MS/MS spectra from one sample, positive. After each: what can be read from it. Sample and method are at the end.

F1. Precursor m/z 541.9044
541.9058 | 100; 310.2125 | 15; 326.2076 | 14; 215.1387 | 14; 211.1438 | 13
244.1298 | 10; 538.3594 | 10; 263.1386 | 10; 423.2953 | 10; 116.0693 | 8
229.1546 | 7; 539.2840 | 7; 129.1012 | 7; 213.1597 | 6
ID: No confident match or formula. Observed at 321 s.

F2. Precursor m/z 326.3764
326.3777 | 100 [C22H48N+ (precursor)]; 186.2212 | 24 [C12H28N+ loss of C10H20]; 187.2240 | 4; 184.2070 | 2
ID: Didecyl-dimethylammonium, CCCCCCCCCC[N+](C)(C)CCCCCCCCCC or a close isomer (C22H48N, [M]+). Observed at 707 s.
Chance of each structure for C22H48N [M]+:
Didecyl-dimethylammonium, CCCCCCCCCC[N+](C)(C)CCCCCCCCCC, p=96%
something else, p=4%

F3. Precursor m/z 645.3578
447.2232 | 100 [C22H31N4O6+ loss of C10H18N2O2]; 448.2263 | 22; 350.1706 | 13; 217.1331 | 7 [C13H17N2O+]; 245.1278 | 6
120.0794 | 5 [C8H10N+]; 645.3581 | 4 [C32H49N6O8+ (precursor)]; 449.2292 | 4; 126.0531 | 4 [C6H8NO2+]; 253.1184 | 4
171.1490 | 4; 199.1435 | 3
ID: Ion C32H49N6O8+, likely [M+H]+ of C32H48N6O8; structure open. Observed at 289 s.
Chance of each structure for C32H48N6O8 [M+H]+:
CC(C)C(N)C(=O)NC(C(=O)N1CCCC1C(=O)N1CCCC1C(=O)NC(Cc1ccccc1)C(=O)NC(CO)C(=O)O)C(C)C (in silico), p=9%
CCC(N)C(=O)NC(C(=O)N1CCCC1C(=O)N1CCCC1C(=O)NC(Cc1ccccc1)C(=O)NC(CO)C(=O)O)C(C)CC (in silico), p=5%
something else, p=86%

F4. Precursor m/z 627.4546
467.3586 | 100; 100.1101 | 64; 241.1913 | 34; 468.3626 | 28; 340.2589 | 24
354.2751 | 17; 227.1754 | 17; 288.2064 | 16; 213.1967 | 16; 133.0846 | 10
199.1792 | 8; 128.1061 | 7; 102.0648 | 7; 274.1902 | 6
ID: No annotation. Observed at 470 s.

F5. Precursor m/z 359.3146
95.0836 | 100 [C7H11+]; 109.0996 | 50 [C8H13+]; 341.3040 | 47 [C21H41O3+ loss of H2O]; 97.0994 | 39 [C7H13+]; 123.1156 | 21 [C9H15+]
111.1154 | 17 [C8H15+]; 99.1148 | 13 [C7H15+]; 285.2786 | 13 [C18H37O2+ loss of C3H6O2]; 267.2675 | 13 [C18H35O+ loss of C3H8O3]; 342.3084 | 10
137.1310 | 9 [C10H17+]; 113.1309 | 8 [C8H17+]; 96.0866 | 6; 127.1468 | 5 [C9H19+]
ID: Lipid MG 18:0 (C21H42O4, [M+H]+); chains and positions are not fixed. Observed at 818 s.

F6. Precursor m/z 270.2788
270.2790 | 100 [C17H36NO+ (precursor)]; 158.1543 | 83 [C9H20NO+ loss of C8H16]; 102.0894 | 20 [C5H12NO+ loss of C12H24]; 159.1555 | 8; 214.2163 | 3
ID: Ion C17H36NO+, likely [M+H]+ of C17H35NO; structure open. Observed at 672 s.
Chance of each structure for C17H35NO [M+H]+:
N-octylnonanamide, CCCCCCCCNC(=O)CCCCCCCC, p=14%
N-(2-ethylhexyl)-3,5,5-trimethylhexanamide, CCCCC(CC)CNC(=O)CC(C)CC(C)(C)C, p=9%
7-methyl-N-octyloctanamide, CCCCCCCCNC(=O)CCCCCC(C)C, p=6%
something else, p=71%

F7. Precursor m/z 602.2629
217.1332 | 100; 425.3122 | 58; 245.1282 | 52; 360.1918 | 51; 340.1320 | 49
116.0694 | 43 [C5H10NO2+]; 213.1589 | 29 [C11H21N2O2+]; 312.2278 | 27; 459.2057 | 27; 426.3142 | 20
185.1649 | 19 [C10H21N2O+]; 167.0817 | 17; 487.2024 | 15; 229.1541 | 14
ID: Ion C29H40N5O7S+, likely [M+H]+ of C29H39N5O7S; structure open. Observed at 347 s.
Chance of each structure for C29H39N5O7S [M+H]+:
CSCCC(NC(=O)C1CCC(=O)N1)C(=O)N1CCCC1C(=O)NC(Cc1ccccc1)C(=O)N1CCCC1C(=O)O (in silico), p=21%
something else, p=79%

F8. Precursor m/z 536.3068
326.2073 | 100; 229.1545 | 47; 327.2110 | 16; 215.1391 | 16; 183.1120 | 8 [C9H15N2O2+]
230.1579 | 6; 183.1501 | 5; 129.1003 | 5 [C6H13N2O+]; 116.0685 | 5 [C5H10NO2+]; 244.1298 | 4 [C15H18NO2+]
195.1126 | 4 [C10H15N2O2+]; 213.1225 | 3
ID: Ion C26H42N5O7+, likely [M+H]+ of C26H41N5O7; structure open. Likely class: Polypeptides. Observed at 351 s.
Chance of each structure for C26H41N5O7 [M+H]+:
CCC(C)C(NC(=O)C1CCCN1C(=O)C1CCCN1C(=O)C(NC(=O)C1CCC(=O)N1)C(C)C)C(=O)O (in silico), p=10%
CC(C)CC(NC(=O)C1CCCN1C(=O)C1CCCN1C(=O)C(NC(=O)C1CCC(=O)N1)C(C)C)C(=O)O (in silico), p=6%
something else, p=84%

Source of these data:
Organism or sample type: Xenorhabdus
Mass spectrometer: impact
Preparation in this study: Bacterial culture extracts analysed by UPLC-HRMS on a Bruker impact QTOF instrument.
Study: Xenorhabdus Photorhabdus GoetheUni
Tags: Xenorhabdus, Photorhabus
